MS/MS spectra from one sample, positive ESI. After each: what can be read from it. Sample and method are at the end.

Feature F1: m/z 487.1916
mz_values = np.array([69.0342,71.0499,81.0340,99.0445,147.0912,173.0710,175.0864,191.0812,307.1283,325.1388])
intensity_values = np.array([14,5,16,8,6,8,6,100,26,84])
annotation = ["C4H5O+","C4H7O+","C5H5O+","C5H7O2+","C9H11N2+","C10H9N2O+","C10H11N2O+","C10H11N2O2+","C15H19N2O5+","C15H21N2O6+"]
ID: The ion is C21H31N2O11+. Energy setting: 27.5.

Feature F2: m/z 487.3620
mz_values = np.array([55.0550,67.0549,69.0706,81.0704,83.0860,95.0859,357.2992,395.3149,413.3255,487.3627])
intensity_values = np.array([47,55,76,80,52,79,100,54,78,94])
annotation = ["C4H7+","C5H7+","C5H9+","C6H9+","C6H11+","C7H11+","C21H41O4+","C24H43O4+ (loss of C3H8O3)","C24H45O5+ (loss of C3H6O2)","C27H51O7+ precursor"]
ID: Ion formula probably C27H51O7+. Energy setting: 27.5.

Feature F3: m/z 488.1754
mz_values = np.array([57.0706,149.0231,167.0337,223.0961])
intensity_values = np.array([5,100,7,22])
annotation = ["C4H9+","C8H5O3+","C8H7O4+","C12H15O4+"]
ID: C21H30NO12+; most likely C21H26O12 as [M+NH4]+. No structure assigned. Likely class: Carboxylic acids and derivatives. Energy setting: 27.5.
Chance of each structure for C21H26O12 [M+NH4]+: 17% CCCCOC(=O)c1ccccc1C(=O)OC1OC(COC(=O)CC(=O)O)C(O)C(O)C1O (in silico); 83% other

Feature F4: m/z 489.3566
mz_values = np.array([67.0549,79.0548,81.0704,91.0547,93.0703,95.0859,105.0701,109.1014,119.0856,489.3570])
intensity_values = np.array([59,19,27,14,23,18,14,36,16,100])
annotation = ["C5H7+","C6H7+","C6H9+","C7H7+","C7H9+","C7H11+","C8H9+","C8H13+","C9H11+","C30H49O5+ precursor"]
ID: The ion is C30H49O5+. Energy setting: 27.5.

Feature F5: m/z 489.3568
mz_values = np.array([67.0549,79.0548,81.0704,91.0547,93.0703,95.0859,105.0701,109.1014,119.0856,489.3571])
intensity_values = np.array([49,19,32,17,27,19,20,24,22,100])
annotation = ["C5H7+","C6H7+","C6H9+","C7H7+","C7H9+","C7H11+","C8H9+","C8H13+","C9H11+","C30H49O5+ precursor"]
ID: The ion is C30H49O5+. Energy setting: 27.5.

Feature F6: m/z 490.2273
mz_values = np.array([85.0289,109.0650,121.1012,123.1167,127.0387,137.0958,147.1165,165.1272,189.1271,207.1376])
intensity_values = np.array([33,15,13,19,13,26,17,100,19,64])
annotation = ["C4H5O2+","C7H9O+","C9H13+","C9H15+","C6H7O3+","C9H13O+","C11H15+","C11H17O+","C13H17O+","C13H19O2+"]
ID: The ion is C22H36NO11+. Energy setting: 27.5.

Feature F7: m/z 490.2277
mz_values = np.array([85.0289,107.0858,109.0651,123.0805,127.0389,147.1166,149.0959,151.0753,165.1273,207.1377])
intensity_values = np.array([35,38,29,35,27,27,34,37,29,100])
annotation = ["C4H5O2+","C8H11+","C7H9O+","C8H11O+","C6H7O3+","C11H15+","C10H13O+","C9H11O2+","C11H17O+","C13H19O2+"]
ID: The ion is C22H36NO11+. Energy setting: 27.5.

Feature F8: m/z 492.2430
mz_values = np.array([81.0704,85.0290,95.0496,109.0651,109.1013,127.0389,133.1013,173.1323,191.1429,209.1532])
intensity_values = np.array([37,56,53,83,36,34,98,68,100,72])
annotation = ["C6H9+","C4H5O2+","C6H7O+","C7H9O+","C8H13+","C6H7O3+","C10H13+","C13H17+","C13H19O+","C13H21O2+"]
ID: C22H38NO11+; most likely C22H34O11 as [M+NH4]+. No structure assigned. Energy setting: 27.5.

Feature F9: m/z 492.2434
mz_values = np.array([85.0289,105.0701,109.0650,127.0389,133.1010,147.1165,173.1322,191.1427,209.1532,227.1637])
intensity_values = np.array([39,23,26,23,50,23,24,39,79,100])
annotation = ["C4H5O2+","C8H9+","C7H9O+","C6H7O3+","C10H13+","C11H15+","C13H17+","C13H19O+","C13H21O2+","C13H23O3+"]
ID: The ion is C22H38NO11+. Energy setting: 27.5.

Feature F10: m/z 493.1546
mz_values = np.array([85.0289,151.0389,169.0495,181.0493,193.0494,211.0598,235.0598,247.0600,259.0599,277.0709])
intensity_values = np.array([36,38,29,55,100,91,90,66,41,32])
annotation = ["C4H5O2+","C8H7O3+","C8H9O4+","C9H9O4+","C10H9O4+","C10H11O5+","C12H11O5+","C13H11O5+","C14H11O5+",""]
ID: C20H29O14+; most likely C20H28O14 as [M+H]+. No structure assigned. Likely class: Organooxygen compounds. Energy setting: 27.5.
Chance of each structure for C20H28O14 [M+H]+: 5% CC(=O)c1c(O)cc(O)c(C2OC(CO)C(O)C(O)C2O)c1OC1OC(CO)C(O)C(O)C1O (in silico); 4% CC(=O)c1c(O)cc(OC2OC(CO)C(O)C(O)C2O)c(C2OC(CO)C(O)C(O)C2O)c1O (in silico); 3% CC(=O)c1c(OC2OC(CO)C(O)C(O)C2O)cc(O)c(C2OC(CO)C(O)C(O)C2O)c1O; 88% other

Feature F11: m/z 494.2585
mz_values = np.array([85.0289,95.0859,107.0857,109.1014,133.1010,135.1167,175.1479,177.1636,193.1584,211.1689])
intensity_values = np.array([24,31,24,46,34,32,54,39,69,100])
annotation = ["C4H5O2+","C7H11+","C8H11+","C8H13+","C10H13+","C10H15+","C13H19+","C13H21+","C13H21O+","C13H23O2+"]
ID: C22H40NO11+; most likely C22H36O11 as [M+NH4]+. No structure assigned. Energy setting: 27.5.

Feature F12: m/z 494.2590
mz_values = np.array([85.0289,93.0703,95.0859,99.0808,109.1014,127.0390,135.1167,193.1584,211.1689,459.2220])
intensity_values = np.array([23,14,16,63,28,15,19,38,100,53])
annotation = ["C4H5O2+","C7H9+","C7H11+","C6H11O+","C8H13+","C6H7O3+","C10H15+","C13H21O+","C13H23O2+","C22H35O10+ (loss of H2O + NH3)"]
ID: Ion formula probably C22H40NO11+. Energy setting: 27.5.

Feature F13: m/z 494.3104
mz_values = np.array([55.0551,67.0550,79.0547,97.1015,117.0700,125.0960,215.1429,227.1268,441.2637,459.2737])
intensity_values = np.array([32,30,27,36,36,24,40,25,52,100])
annotation = ["C4H7+","C5H7+","C6H7+","C7H13+","C9H9+","C8H13O+","C15H19O+","","C27H37O5+ (loss of 2 H2O + NH3)","C27H39O6+ (loss of H2O + NH3)"]
ID: C27H44NO7+; most likely C27H40O7 as [M+NH4]+. No structure assigned. Energy setting: 27.5.

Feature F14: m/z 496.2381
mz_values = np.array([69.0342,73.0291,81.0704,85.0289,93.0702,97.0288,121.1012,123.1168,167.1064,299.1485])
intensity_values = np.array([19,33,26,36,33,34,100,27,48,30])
annotation = ["C4H5O+","C3H5O2+","C6H9+","C4H5O2+","C7H9+","C5H5O2+","C9H13+","C9H15+","C10H15O2+","C15H23O6+"]
ID: C21H38NO12+; most likely C21H34O12 as [M+NH4]+. No structure assigned. Energy setting: 27.5.

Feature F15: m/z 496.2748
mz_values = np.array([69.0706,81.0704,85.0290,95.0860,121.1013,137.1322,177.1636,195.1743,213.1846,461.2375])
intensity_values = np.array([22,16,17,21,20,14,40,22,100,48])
annotation = ["C5H9+","C6H9+","C4H5O2+","C7H11+","C9H13+","C10H17+","C13H21+","C13H23O+","C13H25O2+","C22H37O10+ (loss of H2O + NH3)"]
ID: C22H42NO11+; most likely C22H38O11 as [M+NH4]+. No structure assigned. Energy setting: 27.5.

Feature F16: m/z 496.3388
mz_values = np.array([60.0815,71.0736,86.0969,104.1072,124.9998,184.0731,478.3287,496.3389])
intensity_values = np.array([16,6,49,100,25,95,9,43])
annotation = ["C3H10N+","","C5H12N+","C5H14NO+","C2H6O4P+","C5H15NO4P+","C24H49NO6P+ (loss of H2O)","C24H51NO7P+ precursor"]
ID: Lipid: LPC 16:0 (C24H50NO7P, [M+H]+). Energy setting: 27.5.

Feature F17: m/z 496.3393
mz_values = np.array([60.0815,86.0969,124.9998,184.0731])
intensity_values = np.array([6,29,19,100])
annotation = ["C3H10N+","C5H12N+","C2H6O4P+","C5H15NO4P+"]
ID: lysophosphatidylcholine; LPC 16:0; C24H50NO7P; [M+H]+. Energy setting: 27.5.

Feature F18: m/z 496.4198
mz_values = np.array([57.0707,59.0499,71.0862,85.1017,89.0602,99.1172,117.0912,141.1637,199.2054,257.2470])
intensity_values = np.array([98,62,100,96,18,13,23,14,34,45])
annotation = ["C4H9+","C3H7O+","C5H11+","C6H13+","","C7H15+","C6H13O2+","C10H21+","C13H27O+","C16H33O2+"]
ID: C26H58NO7+; most likely C26H54O7 as [M+NH4]+. No structure assigned. Likely class: Organooxygen compounds. Energy setting: 27.5.
Chance of each structure for C26H54O7 [M+NH4]+: 30% 3,6,9,12,15,18-Hexaoxadotriacontan-1-ol, CCCCCCCCCCCCCCOCCOCCOCCOCCOCCOCCO; 4% CCCCCCCCCCCCOCCOCCOCCOCCOCCOCCOCC; 66% other

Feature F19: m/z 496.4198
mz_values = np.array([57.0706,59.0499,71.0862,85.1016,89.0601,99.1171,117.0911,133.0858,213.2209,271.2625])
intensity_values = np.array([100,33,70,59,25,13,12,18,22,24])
annotation = ["C4H9+","C3H7O+","C5H11+","C6H13+","","C7H15+","C6H13O2+","","C14H29O+","C17H35O2+"]
ID: C26H58NO7+; most likely C26H54O7 as [M+NH4]+. No structure assigned. Likely class: Organooxygen compounds. Energy setting: 27.5.
Chance of each structure for C26H54O7 [M+NH4]+: 30% 3,6,9,12,15,18-Hexaoxadotriacontan-1-ol, CCCCCCCCCCCCCCOCCOCCOCCOCCOCCOCCO; 4% CCCCCCCCCCCCOCCOCCOCCOCCOCCOCCOCC; 66% other

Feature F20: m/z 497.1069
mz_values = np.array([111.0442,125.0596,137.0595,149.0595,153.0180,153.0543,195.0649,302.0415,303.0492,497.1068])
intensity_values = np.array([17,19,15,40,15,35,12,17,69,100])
annotation = ["C6H7O2+","C7H9O2+","C8H9O2+","C9H9O2+","C7H5O4+","C8H9O3+","C10H11O4+","C15H10O7+•","C15H11O7+","C25H21O11+ precursor"]
ID: C25H21O11+; most likely C25H20O11 as [M+H]+. No structure assigned. Energy setting: 27.5.

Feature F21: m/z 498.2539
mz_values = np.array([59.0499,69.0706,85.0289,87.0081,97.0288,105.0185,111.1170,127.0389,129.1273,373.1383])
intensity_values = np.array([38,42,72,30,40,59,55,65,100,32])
annotation = ["C3H7O+","C5H9+","C4H5O2+","C3H3O3+","C5H5O2+","C3H5O4+","C8H15+","C6H7O3+","C8H17O+",""]
ID: C21H40NO12+; most likely C21H36O12 as [M+NH4]+. No structure assigned. Energy setting: 27.5.

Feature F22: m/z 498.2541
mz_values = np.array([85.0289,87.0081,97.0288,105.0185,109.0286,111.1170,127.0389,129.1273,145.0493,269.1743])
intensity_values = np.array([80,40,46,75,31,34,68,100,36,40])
annotation = ["C4H5O2+","C3H3O3+","C5H5O2+","C3H5O4+","C6H5O2+","C8H15+","C6H7O3+","C8H17O+","C6H9O4+","C15H25O4+"]
ID: C21H40NO12+; most likely C21H36O12 as [M+NH4]+. No structure assigned. Energy setting: 27.5.

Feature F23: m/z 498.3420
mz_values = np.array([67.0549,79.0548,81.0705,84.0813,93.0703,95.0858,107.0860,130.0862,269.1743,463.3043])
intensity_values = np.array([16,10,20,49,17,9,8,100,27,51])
annotation = ["C5H7+","C6H7+","C6H9+","","C7H9+","C7H11+","C8H11+","","C15H25O4+","C27H43O6+ (loss of H2O + NH3)"]
ID: The ion is C27H48NO7+. Energy setting: 27.5.

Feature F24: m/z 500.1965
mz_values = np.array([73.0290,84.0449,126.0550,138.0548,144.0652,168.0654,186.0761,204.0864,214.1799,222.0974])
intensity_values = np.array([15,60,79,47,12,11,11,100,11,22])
annotation = ["C3H5O2+","C4H6NO+","C6H8NO2+","C7H8NO2+","C6H10NO3+","C8H10NO3+","C8H12NO4+","C8H14NO5+","C12H24NO2+","C8H16NO6+"]
ID: The ion is C19H34NO14+. Likely class: Organooxygen compounds. Energy setting: 27.5.

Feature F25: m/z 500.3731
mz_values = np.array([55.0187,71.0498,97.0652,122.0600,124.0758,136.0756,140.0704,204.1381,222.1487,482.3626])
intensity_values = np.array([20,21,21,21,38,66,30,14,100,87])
annotation = ["C3H3O+","C4H7O+","C6H9O+","C7H8NO+","C7H10NO+","C8H10NO+","C7H10NO2+","C13H18NO+","C13H20NO2+","C31H48NO3+ (loss of H2O)"]
ID: The ion is C31H50NO4+. Energy setting: 27.5.

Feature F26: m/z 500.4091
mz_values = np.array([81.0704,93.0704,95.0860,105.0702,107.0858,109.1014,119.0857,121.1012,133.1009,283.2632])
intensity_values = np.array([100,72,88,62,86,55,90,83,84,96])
annotation = ["C6H9+","C7H9+","C7H11+","C8H9+","C8H11+","C8H13+","C9H11+","C9H13+","C10H13+","C18H35O2+"]
ID: The ion is C32H54NO3+. Energy setting: 27.5.

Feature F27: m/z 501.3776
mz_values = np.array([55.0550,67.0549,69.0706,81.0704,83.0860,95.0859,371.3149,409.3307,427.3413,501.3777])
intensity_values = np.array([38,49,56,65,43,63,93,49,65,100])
annotation = ["C4H7+","C5H7+","C5H9+","C6H9+","C6H11+","C7H11+","C22H43O4+","C25H45O4+ (loss of C3H8O3)","C25H47O5+ (loss of C3H6O2)","C28H53O7+ precursor"]
ID: Ion C28H53O7+; neutral C28H52O7, RDBE 3; structure open. Energy setting: 27.5.

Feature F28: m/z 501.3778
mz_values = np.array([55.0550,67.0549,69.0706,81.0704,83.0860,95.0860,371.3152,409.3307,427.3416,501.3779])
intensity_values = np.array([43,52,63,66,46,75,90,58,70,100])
annotation = ["C4H7+","C5H7+","C5H9+","C6H9+","C6H11+","C7H11+","C22H43O4+","C25H45O4+ (loss of C3H8O3)","C25H47O5+ (loss of C3H6O2)","C28H53O7+ precursor"]
ID: Best formula C28H52O7 as [M+H]+; not identified further. Energy setting: 27.5.

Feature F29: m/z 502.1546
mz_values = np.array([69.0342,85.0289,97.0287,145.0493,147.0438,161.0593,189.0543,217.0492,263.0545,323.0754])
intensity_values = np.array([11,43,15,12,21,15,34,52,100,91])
annotation = ["C4H5O+","C4H5O2+","C5H5O2+","C6H9O4+","C9H7O2+","C10H9O2+","C11H9O3+","C12H9O4+","C13H11O6+","C15H15O8+"]
ID: C21H28NO13+; most likely C21H24O13 as [M+NH4]+. No structure assigned. Likely class: Organooxygen compounds. Energy setting: 27.5.
Chance of each structure for C21H24O13 [M+NH4]+: 7% O=C1CC(c2ccc(O)cc2)C2(O1)C(=O)OC1C(OC3OC(CO)C(O)C(O)C3O)COC12O; 4% O=C1CC(c2ccc(O)cc2)C2(O1)C(=O)OC1C(O)COC12OC1OC(CO)C(O)C(O)C1O; 89% other

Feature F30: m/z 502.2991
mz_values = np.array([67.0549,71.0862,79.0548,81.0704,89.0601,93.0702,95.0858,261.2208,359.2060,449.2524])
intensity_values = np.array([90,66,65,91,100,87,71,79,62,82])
annotation = ["C5H7+","C5H11+","C6H7+","C6H9+","C4H9O2+","C7H9+","C7H11+","C18H29O+","C18H31O7+","C25H37O7+ (loss of 2 H2O + NH3)"]
ID: C25H44NO9+; most likely C25H40O9 as [M+NH4]+. No structure assigned. Energy setting: 27.5.

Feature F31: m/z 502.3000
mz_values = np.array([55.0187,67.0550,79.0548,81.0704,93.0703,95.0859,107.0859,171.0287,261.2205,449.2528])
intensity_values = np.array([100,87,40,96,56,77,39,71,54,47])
annotation = ["C3H3O+","C5H7+","C6H7+","C6H9+","C7H9+","C7H11+","C8H11+","C7H7O5+","","C25H37O7+ (loss of 2 H2O + NH3)"]
ID: The ion is C25H44NO9+. Energy setting: 27.5.

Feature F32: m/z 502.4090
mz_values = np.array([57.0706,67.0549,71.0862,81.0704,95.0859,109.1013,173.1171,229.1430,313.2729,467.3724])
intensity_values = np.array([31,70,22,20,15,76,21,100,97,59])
annotation = ["C4H9+","C5H7+","C5H11+","C6H9+","C7H11+","C8H13+","C9H17O3+","C12H21O4+","C19H37O3+","C28H51O5+ (loss of H2O + NH3)"]
ID: Ion formula probably C28H56NO6+. Energy setting: 27.5.

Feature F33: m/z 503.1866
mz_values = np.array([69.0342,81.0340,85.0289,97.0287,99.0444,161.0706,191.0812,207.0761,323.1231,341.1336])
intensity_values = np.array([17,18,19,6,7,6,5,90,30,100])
annotation = ["C4H5O+","C5H5O+","C4H5O2+","C5H5O2+","C5H7O2+","C9H9N2O+","C10H11N2O2+","C10H11N2O3+","C15H19N2O6+","C15H21N2O7+"]
ID: C21H31N2O12+; most likely C21H30N2O12 as [M+H]+. No structure assigned. Energy setting: 27.5.

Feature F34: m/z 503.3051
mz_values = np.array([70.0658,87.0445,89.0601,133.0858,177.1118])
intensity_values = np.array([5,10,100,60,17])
annotation = ["","C4H7O2+","C4H9O2+","C6H13O3+","C8H17O4+"]
ID: Level 3: C22H46O12 | [M+H]+ | undecaethylene glycol or isomer | OCCOCCOCCOCCOCCOCCOCCOCCOCCOCCOCCO. Belongs to Organic oxygen compounds / Organooxygen compounds. Energy setting: 27.5.

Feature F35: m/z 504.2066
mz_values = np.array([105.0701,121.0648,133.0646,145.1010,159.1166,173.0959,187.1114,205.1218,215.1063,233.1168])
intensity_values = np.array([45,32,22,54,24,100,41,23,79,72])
annotation = ["C8H9+","C8H9O+","C9H9O+","C11H13+","C12H15+","C12H13O+","C13H15O+","C13H17O2+","C14H15O2+","C14H17O3+"]
ID: The ion is C22H34NO12+. Energy setting: 27.5.

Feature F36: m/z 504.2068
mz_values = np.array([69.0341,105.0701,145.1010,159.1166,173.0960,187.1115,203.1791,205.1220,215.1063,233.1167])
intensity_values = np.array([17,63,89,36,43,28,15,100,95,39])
annotation = ["C4H5O+","C8H9+","C11H13+","C12H15+","C12H13O+","C13H15O+","C15H23+","C13H17O2+","C14H15O2+","C14H17O3+"]
ID: C22H34NO12+; most likely C22H30O12 as [M+NH4]+. No structure assigned. Energy setting: 27.5.

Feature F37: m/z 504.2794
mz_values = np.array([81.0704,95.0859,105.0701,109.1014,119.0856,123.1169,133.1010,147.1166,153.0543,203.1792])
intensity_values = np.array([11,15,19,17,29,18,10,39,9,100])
annotation = ["C6H9+","C7H11+","C8H9+","C8H13+","C9H11+","C9H15+","C10H13+","C11H15+","C8H9O3+","C15H23+"]
ID: C24H42NO10+; most likely C24H38O10 as [M+NH4]+. No structure assigned. Likely class: Prenol lipids. Energy setting: 27.5.

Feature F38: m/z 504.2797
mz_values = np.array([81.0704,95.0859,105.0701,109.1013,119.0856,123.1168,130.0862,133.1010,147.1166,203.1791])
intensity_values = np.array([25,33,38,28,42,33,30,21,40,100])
annotation = ["C6H9+","C7H11+","C8H9+","C8H13+","C9H11+","C9H15+","","C10H13+","C11H15+","C15H23+"]
ID: The ion is C24H42NO10+. Likely class: Prenol lipids. Energy setting: 27.5.

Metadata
Source given for the study: Pithecellobium dulce
Instrument: Q Exactive
Study: Reference metabolome of Pithecellobium dulce, several tissues, redundant spectra removed
